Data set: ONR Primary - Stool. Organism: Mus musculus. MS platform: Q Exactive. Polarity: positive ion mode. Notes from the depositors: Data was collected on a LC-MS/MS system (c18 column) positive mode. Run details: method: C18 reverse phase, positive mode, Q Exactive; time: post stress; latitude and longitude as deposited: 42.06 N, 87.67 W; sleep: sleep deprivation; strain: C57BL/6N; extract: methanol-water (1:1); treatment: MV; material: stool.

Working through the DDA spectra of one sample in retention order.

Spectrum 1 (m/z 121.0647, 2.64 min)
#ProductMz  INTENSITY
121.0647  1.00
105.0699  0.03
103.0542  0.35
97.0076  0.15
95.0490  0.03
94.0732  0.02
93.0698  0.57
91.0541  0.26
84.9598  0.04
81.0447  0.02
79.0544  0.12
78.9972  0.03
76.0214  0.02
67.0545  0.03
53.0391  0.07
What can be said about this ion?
Ion formula C8H9O+; adduct and structure open. Confidence 1.00.
Annotated peaks: m/z 121.0647 precursor; m/z 103.0542 C8H7+ (H2O lost); m/z 95.0490 C6H7O+ (C2H2 lost); m/z 93.0698 C7H9+ (CO lost); m/z 91.0541 C7H7+ (CH2O lost); m/z 79.0544 C6H7+ (C2H2O lost); m/z 67.0545 C5H7+ (C3H2O lost); m/z 53.0391 C4H5+ (C4H4O lost)

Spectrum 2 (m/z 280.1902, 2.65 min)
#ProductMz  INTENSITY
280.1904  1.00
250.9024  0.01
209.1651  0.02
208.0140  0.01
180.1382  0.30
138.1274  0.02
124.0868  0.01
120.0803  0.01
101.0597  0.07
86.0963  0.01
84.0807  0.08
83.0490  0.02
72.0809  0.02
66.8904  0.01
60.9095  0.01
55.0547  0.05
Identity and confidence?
Ion formula C16H26NO3+; adduct and structure open. Confidence 0.99.
Annotated peaks: m/z 280.1904 precursor; m/z 180.1382 C11H18NO+ (C5H8O2 lost); m/z 138.1274 C9H16N+ (C7H10O3 lost); m/z 120.0803 C8H10N+ (C8H16O3 lost); m/z 101.0597 C5H9O2+ (C11H17NO lost); m/z 86.0963 C5H12N+ (C11H14O3 lost); m/z 84.0807 C5H10N+ (C11H16O3 lost); m/z 83.0490 C5H7O+ (C11H19NO2 lost); m/z 72.0809 C4H10N+; m/z 55.0547 C4H7+

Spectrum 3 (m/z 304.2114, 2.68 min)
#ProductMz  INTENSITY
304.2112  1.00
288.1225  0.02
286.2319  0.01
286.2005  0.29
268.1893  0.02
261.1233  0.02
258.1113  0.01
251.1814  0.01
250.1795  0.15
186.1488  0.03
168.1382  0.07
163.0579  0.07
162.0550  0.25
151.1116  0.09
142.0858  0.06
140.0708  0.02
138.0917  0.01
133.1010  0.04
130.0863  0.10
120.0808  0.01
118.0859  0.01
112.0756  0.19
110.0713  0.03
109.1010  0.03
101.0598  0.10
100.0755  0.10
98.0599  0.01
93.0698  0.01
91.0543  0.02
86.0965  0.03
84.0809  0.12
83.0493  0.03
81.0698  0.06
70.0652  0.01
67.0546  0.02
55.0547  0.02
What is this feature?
Likely formula C15H29NO5 ([M+H]+, ion C15H30NO5+). Confidence 0.95.
Annotated peaks: m/z 304.2112 precursor; m/z 286.2005 C15H28NO4+ (H2O lost); m/z 268.1893 C15H26NO3+ (2 H2O lost); m/z 250.1795 C15H24NO2+ (3 H2O lost); m/z 186.1488 C10H20NO2+ (C5H10O3 lost); m/z 168.1382 C10H18NO+ (C5H12O4 lost); m/z 151.1116 C10H15O+ (C5H15NO4 lost); m/z 142.0858 C7H12NO2+ (C8H18O3 lost); m/z 140.0708 C7H10NO2+ (C8H20O3 lost); m/z 133.1010 C10H13+ (C5H17NO5 lost); m/z 130.0863 C6H12NO2+ (C9H18O3 lost); m/z 112.0756 C6H10NO+ (C9H20O4 lost); m/z 109.1010 C8H13+ (C7H17NO5 lost); m/z 101.0598 C5H9O2+; m/z 100.0755 C5H10NO+; m/z 98.0599 C5H8NO+; m/z 93.0698 C7H9+; m/z 91.0543 C7H7+; m/z 86.0965 C5H12N+; m/z 84.0809 C5H10N+; m/z 83.0493 C5H7O+; m/z 81.0698 C6H9+; m/z 67.0546 C5H7+; m/z 55.0547 C4H7+

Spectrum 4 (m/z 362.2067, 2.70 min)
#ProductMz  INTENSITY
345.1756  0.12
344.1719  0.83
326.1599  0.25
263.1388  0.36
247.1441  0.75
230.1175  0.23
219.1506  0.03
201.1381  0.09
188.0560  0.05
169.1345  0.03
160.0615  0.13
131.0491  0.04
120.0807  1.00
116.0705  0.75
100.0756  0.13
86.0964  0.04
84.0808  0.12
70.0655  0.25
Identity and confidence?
Likely formula C19H27N3O4 ([M+H]+, ion C19H28N3O4+). Likely class: Carboxylic acids and derivatives. Confidence 0.99.
Annotated peaks: m/z 344.1719 C19H24N2O4+•; m/z 263.1388 C14H19N2O3+ (C5H9NO lost); m/z 247.1441 C14H19N2O2+ (C5H9NO2 lost); m/z 230.1175 C14H16NO2+ (C5H12N2O2 lost); m/z 201.1381 C13H17N2+ (C6H11NO4 lost); m/z 120.0807 C8H10N+; m/z 116.0705 C5H10NO2+; m/z 100.0756 C5H10NO+; m/z 84.0808 C5H10N+; m/z 70.0655 C4H8N+

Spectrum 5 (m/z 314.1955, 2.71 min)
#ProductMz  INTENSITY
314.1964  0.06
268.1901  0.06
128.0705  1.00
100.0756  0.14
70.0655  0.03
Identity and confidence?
Ion formula C16H28NO5+; adduct and structure open. Confidence 0.99.
Annotated peaks: m/z 314.1964 precursor; m/z 268.1901 C15H26NO3+ (CH2O2 lost); m/z 128.0705 C6H10NO2+ (C10H18O3 lost); m/z 100.0756 C5H10NO+

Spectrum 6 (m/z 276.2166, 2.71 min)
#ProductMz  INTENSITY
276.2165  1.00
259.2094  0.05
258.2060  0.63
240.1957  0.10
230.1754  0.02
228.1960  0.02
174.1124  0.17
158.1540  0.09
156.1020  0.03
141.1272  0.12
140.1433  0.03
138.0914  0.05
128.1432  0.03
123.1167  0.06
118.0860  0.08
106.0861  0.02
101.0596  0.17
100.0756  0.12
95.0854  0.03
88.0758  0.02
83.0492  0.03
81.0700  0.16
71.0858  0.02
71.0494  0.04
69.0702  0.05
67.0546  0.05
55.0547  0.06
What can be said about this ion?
Likely formula C14H29NO4 ([M+H]+, ion C14H30NO4+). Confidence 0.96.
Annotated peaks: m/z 276.2165 precursor; m/z 258.2060 C14H28NO3+ (H2O lost); m/z 240.1957 C14H26NO2+ (2 H2O lost); m/z 174.1124 C8H16NO3+ (C6H14O lost); m/z 158.1540 C9H20NO+ (C5H10O3 lost); m/z 141.1272 C9H17O+ (C5H13NO3 lost); m/z 140.1433 C9H18N+ (C5H12O4 lost); m/z 138.0914 C8H12NO+ (C6H18O3 lost); m/z 123.1167 C9H15+ (C5H15NO4 lost); m/z 118.0860 C5H12NO2+ (C9H18O2 lost); m/z 101.0596 C5H9O2+ (C9H21NO2 lost); m/z 100.0756 C5H10NO+ (C9H20O3 lost); m/z 95.0854 C7H11+ (C7H19NO4 lost); m/z 83.0492 C5H7O+ (C9H23NO3 lost); m/z 81.0700 C6H9+ (C8H21NO4 lost); m/z 71.0494 C4H7O+; m/z 69.0702 C5H9+; m/z 67.0546 C5H7+; m/z 55.0547 C4H7+

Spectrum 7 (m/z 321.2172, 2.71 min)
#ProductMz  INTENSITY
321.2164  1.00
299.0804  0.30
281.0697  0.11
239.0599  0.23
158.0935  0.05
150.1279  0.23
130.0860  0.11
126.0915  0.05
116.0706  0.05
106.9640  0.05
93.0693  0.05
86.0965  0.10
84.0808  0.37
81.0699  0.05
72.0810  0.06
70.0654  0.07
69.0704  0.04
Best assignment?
Ion formula C18H29N2O3+; adduct and structure open. Another ion of the same compound would help confirm this. Confidence 0.94.
Annotated peaks: m/z 321.2164 precursor; m/z 150.1279 C10H16N+ (C8H13NO3 lost); m/z 130.0860 C6H12NO2+ (C12H17NO lost); m/z 126.0915 C7H12NO+ (C11H17NO2 lost); m/z 116.0706 C5H10NO2+; m/z 93.0693 C7H9+; m/z 86.0965 C5H12N+; m/z 84.0808 C5H10N+; m/z 81.0699 C6H9+; m/z 72.0810 C4H10N+; m/z 70.0654 C4H8N+; m/z 69.0704 C5H9+

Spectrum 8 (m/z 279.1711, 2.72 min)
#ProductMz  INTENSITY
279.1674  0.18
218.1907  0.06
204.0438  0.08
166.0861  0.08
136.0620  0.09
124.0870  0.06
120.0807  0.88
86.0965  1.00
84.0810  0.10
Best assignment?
Tentative: H-Leu-Phe-OH (C15H22N2O3, [M+H]+), CC(C)CC(N)C(=O)NC(Cc1ccccc1)C(=O)O, or a close isomer. The spectrum does not separate it from H-Phe-Leu-OH (CC(C)CC(NC(=O)C(N)Cc1ccccc1)C(=O)O). Compound class: Carboxylic acids and derivatives.
Annotated peaks: m/z 279.1674 precursor; m/z 166.0861 C9H12NO2+ (C6H11NO lost); m/z 120.0807 C8H10N+ (C7H13NO3 lost); m/z 86.0965 C5H12N+ (C10H11NO3 lost); m/z 84.0810 C5H10N+ (C10H13NO3 lost)

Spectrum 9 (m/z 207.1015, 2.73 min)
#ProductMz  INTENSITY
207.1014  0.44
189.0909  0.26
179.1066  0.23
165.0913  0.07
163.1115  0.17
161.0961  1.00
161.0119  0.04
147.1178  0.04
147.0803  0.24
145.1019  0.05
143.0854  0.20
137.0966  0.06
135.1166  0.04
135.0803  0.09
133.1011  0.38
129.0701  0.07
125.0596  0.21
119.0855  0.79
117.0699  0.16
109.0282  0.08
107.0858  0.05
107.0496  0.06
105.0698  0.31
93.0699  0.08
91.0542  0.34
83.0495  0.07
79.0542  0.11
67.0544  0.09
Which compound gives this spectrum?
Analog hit: 2-Methyl-3-methoxy-4-phenylbutyric acid | COC(Cc1ccccc1)C(C)C(=O)O | [M+H]+ | delta -2.0157 | -H2. (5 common, 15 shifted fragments) Formula C12H14O3, [M+H]+. The link is tentative.
Annotated peaks: m/z 207.1014 precursor; m/z 189.0909 C12H13O2+ (H2O lost); m/z 179.1066 C11H15O2+ (CO lost); m/z 165.0913 C10H13O2+ (C2H2O lost); m/z 163.1115 C11H15O+ (CO2 lost); m/z 161.0961 C11H13O+ (CH2O2 lost); m/z 147.0803 C10H11O+ (C2H4O2 lost); m/z 145.1019 C11H13+ (CH2O3 lost); m/z 143.0854 C11H11+ (CH2O2 + H2O lost); m/z 135.1166 C10H15+ (C2O3 lost); m/z 133.1011 C10H13+ (C2H2O3 lost); m/z 129.0701 C10H9+ (C2H6O3 lost); m/z 119.0855 C9H11+ (C3H4O3 lost); m/z 117.0699 C9H9+ (C3H6O3 lost); m/z 107.0858 C8H11+ (C4H4O3 lost); m/z 107.0496 C7H7O+ (C5H8O2 lost); m/z 105.0698 C8H9+ (C4H6O3 lost); m/z 93.0699 C7H9+ (C5H6O3 lost); m/z 91.0542 C7H7+ (C5H8O3 lost); m/z 83.0495 C5H7O+ (C7H8O2 lost); m/z 79.0542 C6H7+ (C6H8O3 lost); m/z 67.0544 C5H7+ (C7H8O3 lost)

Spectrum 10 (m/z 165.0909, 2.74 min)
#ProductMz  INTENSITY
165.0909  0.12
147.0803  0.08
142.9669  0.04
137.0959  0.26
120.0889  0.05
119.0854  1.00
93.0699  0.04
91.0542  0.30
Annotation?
Ion formula C10H13O2+; adduct and structure open. Confidence 1.00.
Annotated peaks: m/z 165.0909 precursor; m/z 147.0803 C10H11O+ (H2O lost); m/z 137.0959 C9H13O+ (CO lost); m/z 119.0854 C9H11+ (CH2O2 lost); m/z 91.0542 C7H7+ (C3H6O2 lost)

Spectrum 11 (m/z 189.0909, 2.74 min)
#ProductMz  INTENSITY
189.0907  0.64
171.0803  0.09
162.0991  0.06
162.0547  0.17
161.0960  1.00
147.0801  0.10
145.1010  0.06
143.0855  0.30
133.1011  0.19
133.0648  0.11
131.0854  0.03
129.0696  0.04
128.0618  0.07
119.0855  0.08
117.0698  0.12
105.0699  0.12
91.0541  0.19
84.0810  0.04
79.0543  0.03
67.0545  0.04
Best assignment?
Ion formula C12H13O2+; adduct and structure open. Confidence 1.00.
Annotated peaks: m/z 189.0907 precursor; m/z 171.0803 C12H11O+ (H2O lost); m/z 161.0960 C11H13O+ (CO lost); m/z 147.0801 C10H11O+ (C2H2O lost); m/z 145.1010 C11H13+ (CO2 lost); m/z 143.0855 C11H11+ (CH2O2 lost); m/z 133.1011 C10H13+ (C2O2 lost); m/z 133.0648 C9H9O+ (C3H4O lost); m/z 119.0855 C9H11+ (C3H2O2 lost); m/z 117.0698 C9H9+ (C3H4O2 lost); m/z 105.0699 C8H9+ (C4H4O2 lost); m/z 91.0541 C7H7+ (C5H6O2 lost); m/z 67.0545 C5H7+ (C7H6O2 lost)

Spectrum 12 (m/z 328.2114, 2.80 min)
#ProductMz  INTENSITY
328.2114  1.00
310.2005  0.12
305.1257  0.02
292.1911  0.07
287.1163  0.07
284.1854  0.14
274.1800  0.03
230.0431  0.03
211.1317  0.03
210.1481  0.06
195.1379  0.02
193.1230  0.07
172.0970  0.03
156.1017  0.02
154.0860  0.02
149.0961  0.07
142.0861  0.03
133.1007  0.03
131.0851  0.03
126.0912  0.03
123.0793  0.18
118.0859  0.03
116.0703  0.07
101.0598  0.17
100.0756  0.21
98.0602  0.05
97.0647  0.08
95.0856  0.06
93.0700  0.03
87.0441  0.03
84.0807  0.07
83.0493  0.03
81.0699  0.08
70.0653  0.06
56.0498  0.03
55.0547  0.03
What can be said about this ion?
Ion formula C17H30NO5+; adduct and structure open. Confidence 0.92.
Annotated peaks: m/z 328.2114 precursor; m/z 310.2005 C17H28NO4+ (H2O lost); m/z 292.1911 C17H26NO3+ (2 H2O lost); m/z 284.1854 C15H26NO4+ (C2H4O lost); m/z 274.1800 C17H24NO2+ (3 H2O lost); m/z 210.1481 C12H20NO2+ (C5H10O3 lost); m/z 195.1379 C12H19O2+ (C5H11NO3 lost); m/z 193.1230 C12H17O2+ (C5H13NO3 lost); m/z 172.0970 C8H14NO3+ (C9H16O2 lost); m/z 156.1017 C8H14NO2+ (C9H16O3 lost); m/z 154.0860 C8H12NO2+ (C9H18O3 lost); m/z 149.0961 C10H13O+ (C7H17NO4 lost); m/z 142.0861 C7H12NO2+ (C10H18O3 lost); m/z 133.1007 C10H13+ (C7H17NO5 lost); m/z 131.0851 C10H11+ (C7H19NO5 lost); m/z 126.0912 C7H12NO+; m/z 118.0859 C5H12NO2+; m/z 116.0703 C5H10NO2+; m/z 101.0598 C5H9O2+; m/z 100.0756 C5H10NO+; m/z 98.0602 C5H8NO+; m/z 97.0647 C6H9O+; m/z 95.0856 C7H11+; m/z 93.0700 C7H9+; m/z 87.0441 C4H7O2+; m/z 84.0807 C5H10N+; m/z 83.0493 C5H7O+; m/z 81.0699 C6H9+; m/z 70.0653 C4H8N+; m/z 56.0498 C3H6N+; m/z 55.0547 C4H7+

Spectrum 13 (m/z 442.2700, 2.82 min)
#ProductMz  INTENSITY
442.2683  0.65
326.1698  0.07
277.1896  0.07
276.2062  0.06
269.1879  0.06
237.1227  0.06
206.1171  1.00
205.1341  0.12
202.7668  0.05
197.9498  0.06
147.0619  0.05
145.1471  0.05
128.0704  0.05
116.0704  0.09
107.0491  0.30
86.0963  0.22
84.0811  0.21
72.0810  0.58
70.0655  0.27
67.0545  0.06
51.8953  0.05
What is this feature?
Likely formula C25H35N3O4 ([M+H]+, ion C25H36N3O4+). Likely class: Phenols. Confidence 0.93.
Annotated peaks: m/z 442.2683 precursor; m/z 277.1896 C16H25N2O2+ (C9H11NO2 lost); m/z 276.2062 C16H26N3O+ (C9H10O3 lost); m/z 237.1227 C12H17N2O3+; m/z 206.1171 C12H16NO2+; m/z 205.1341 C12H17N2O+; m/z 128.0704 C6H10NO2+; m/z 116.0704 C5H10NO2+; m/z 107.0491 C7H7O+; m/z 86.0963 C5H12N+; m/z 84.0811 C5H10N+; m/z 72.0810 C4H10N+; m/z 70.0655 C4H8N+; m/z 67.0545 C5H7+
Possible structures for C25H35N3O4 [M+H]+ (probability): NCCCCN(CCCNC(=O)CCc1ccc(O)cc1)C(=O)CCc1ccc(O)cc1 (in silico), p=17%; O=C(CCc1ccc(O)cc1)NCCCCNCCCNC(=O)CCc1ccc(O)cc1 (in silico), p=3%; not listed, p=80%

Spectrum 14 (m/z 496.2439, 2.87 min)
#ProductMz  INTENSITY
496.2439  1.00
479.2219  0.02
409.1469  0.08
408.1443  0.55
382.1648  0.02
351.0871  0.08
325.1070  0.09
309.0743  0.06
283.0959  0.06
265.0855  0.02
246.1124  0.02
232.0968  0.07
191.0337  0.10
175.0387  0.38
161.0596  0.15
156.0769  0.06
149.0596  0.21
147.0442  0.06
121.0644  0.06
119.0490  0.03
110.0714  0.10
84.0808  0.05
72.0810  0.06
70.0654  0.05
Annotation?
Likely formula C27H33N3O6 ([M+H]+, ion C27H34N3O6+). Confidence 0.95.
Annotated peaks: m/z 496.2439 precursor; m/z 408.1443 C23H22NO6+ (C4H12N2 lost); m/z 351.0871 C20H15O6+ (C7H19N3 lost); m/z 325.1070 C19H17O5+ (C8H17N3O lost); m/z 283.0959 C17H15O4+; m/z 246.1124 C14H16NO3+; m/z 232.0968 C13H14NO3+; m/z 191.0337 C10H7O4+; m/z 175.0387 C10H7O3+; m/z 161.0596 C10H9O2+; m/z 156.0769 C6H10N3O2+; m/z 149.0596 C9H9O2+; m/z 147.0442 C9H7O2+; m/z 121.0644 C8H9O+; m/z 119.0490 C8H7O+; m/z 110.0714 C5H8N3+; m/z 84.0808 C5H10N+; m/z 72.0810 C4H10N+; m/z 70.0654 C4H8N+
Possible structures for C27H33N3O6 [M+H]+ (probability): COc1c2ccc(c1OC)Oc1cc(ccc1O)C=CC(=O)NCCCNCCCCNC(=O)C=C2, p=9%; COc1ccc2cc1Oc1cc(cc(OC)c1O)C=CC(=O)NCCCCNCCCNC(=O)C=C2, p=6%; COc1cc2ccc1Oc1cc(cc(OC)c1O)C=CC(=O)NCCCCNCCCNC(=O)C=C2 (in silico), p=4%; COc1cc2ccc1Oc1cc(cc(OC)c1O)C=CC(=O)NCCCNCCCCNC(=O)C=C2 (in silico), p=3%; not listed, p=78%

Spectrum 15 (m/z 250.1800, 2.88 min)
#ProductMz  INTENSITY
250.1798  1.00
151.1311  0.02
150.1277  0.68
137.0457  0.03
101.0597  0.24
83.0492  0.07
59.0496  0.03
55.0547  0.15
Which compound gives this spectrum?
Ion formula C15H24NO2+; adduct and structure open. Confidence 1.00.
Annotated peaks: m/z 250.1798 precursor; m/z 150.1277 C10H16N+ (C5H8O2 lost); m/z 101.0597 C5H9O2+ (C10H15N lost); m/z 83.0492 C5H7O+ (C10H17NO lost); m/z 59.0496 C3H7O+ (C12H17NO lost); m/z 55.0547 C4H7+ (C11H17NO2 lost)

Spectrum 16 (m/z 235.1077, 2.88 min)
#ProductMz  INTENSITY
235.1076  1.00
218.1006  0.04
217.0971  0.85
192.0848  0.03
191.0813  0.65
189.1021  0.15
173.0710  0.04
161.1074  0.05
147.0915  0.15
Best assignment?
Ion formula C12H15N2O3+; adduct and structure open. Confidence 1.00.
Annotated peaks: m/z 235.1076 precursor; m/z 217.0971 C12H13N2O2+ (H2O lost); m/z 191.0813 C10H11N2O2+ (C2H4O lost); m/z 189.1021 C11H13N2O+ (CH2O2 lost); m/z 173.0710 C10H9N2O+ (C2H6O2 lost); m/z 161.1074 C10H13N2+ (C2H2O3 lost); m/z 147.0915 C9H11N2+ (C3H4O3 lost)

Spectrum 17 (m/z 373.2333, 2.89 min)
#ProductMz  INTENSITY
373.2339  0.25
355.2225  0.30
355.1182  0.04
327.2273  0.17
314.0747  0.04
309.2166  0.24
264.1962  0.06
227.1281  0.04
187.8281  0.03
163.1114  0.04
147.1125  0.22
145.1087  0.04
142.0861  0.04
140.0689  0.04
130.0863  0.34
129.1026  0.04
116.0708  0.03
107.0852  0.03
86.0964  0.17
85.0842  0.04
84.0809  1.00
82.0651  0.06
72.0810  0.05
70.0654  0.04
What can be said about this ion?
Likely formula C18H32N2O6 ([M+H]+, ion C18H33N2O6+). Likely class: Carboxylic acids and derivatives. Confidence 0.73.
Annotated peaks: m/z 373.2339 precursor; m/z 355.2225 C18H31N2O5+ (H2O lost); m/z 327.2273 C17H31N2O4+ (CH2O2 lost); m/z 309.2166 C17H29N2O3+ (CH2O2 + H2O lost); m/z 264.1962 C16H26NO2+ (C2H7NO4 lost); m/z 163.1114 C11H15O+; m/z 147.1125 C6H15N2O2+; m/z 130.0863 C6H12NO2+; m/z 129.1026 C6H13N2O+; m/z 86.0964 C5H12N+; m/z 84.0809 C5H10N+; m/z 82.0651 C5H8N+; m/z 72.0810 C4H10N+; m/z 70.0654 C4H8N+

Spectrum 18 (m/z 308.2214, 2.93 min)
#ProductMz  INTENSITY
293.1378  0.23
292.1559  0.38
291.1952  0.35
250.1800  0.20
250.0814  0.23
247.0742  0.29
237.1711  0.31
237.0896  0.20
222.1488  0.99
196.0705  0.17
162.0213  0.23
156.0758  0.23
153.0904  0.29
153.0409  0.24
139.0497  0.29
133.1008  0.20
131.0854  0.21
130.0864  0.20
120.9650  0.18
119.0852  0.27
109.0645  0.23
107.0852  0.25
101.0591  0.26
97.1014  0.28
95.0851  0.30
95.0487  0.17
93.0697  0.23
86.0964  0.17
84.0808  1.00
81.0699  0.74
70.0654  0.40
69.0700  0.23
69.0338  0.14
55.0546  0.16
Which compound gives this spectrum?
Ion formula C18H30NO3+; adduct and structure open. Confidence 0.97.
Annotated peaks: m/z 291.1952 C18H27O3+ (NH3 lost); m/z 250.1800 C15H24NO2+ (C3H6O lost); m/z 237.1711 C14H23NO2+•; m/z 222.1488 C13H20NO2+ (C5H10O lost); m/z 153.0904 C9H13O2+ (C9H17NO lost); m/z 133.1008 C10H13+ (C8H17NO3 lost); m/z 131.0854 C10H11+ (C8H19NO3 lost); m/z 119.0852 C9H11+ (C9H19NO3 lost); m/z 109.0645 C7H9O+ (C11H21NO2 lost); m/z 107.0852 C8H11+; m/z 101.0591 C5H9O2+; m/z 97.1014 C7H13+; m/z 95.0851 C7H11+; m/z 95.0487 C6H7O+; m/z 93.0697 C7H9+; m/z 81.0699 C6H9+; m/z 69.0700 C5H9+; m/z 69.0338 C4H5O+; m/z 55.0546 C4H7+
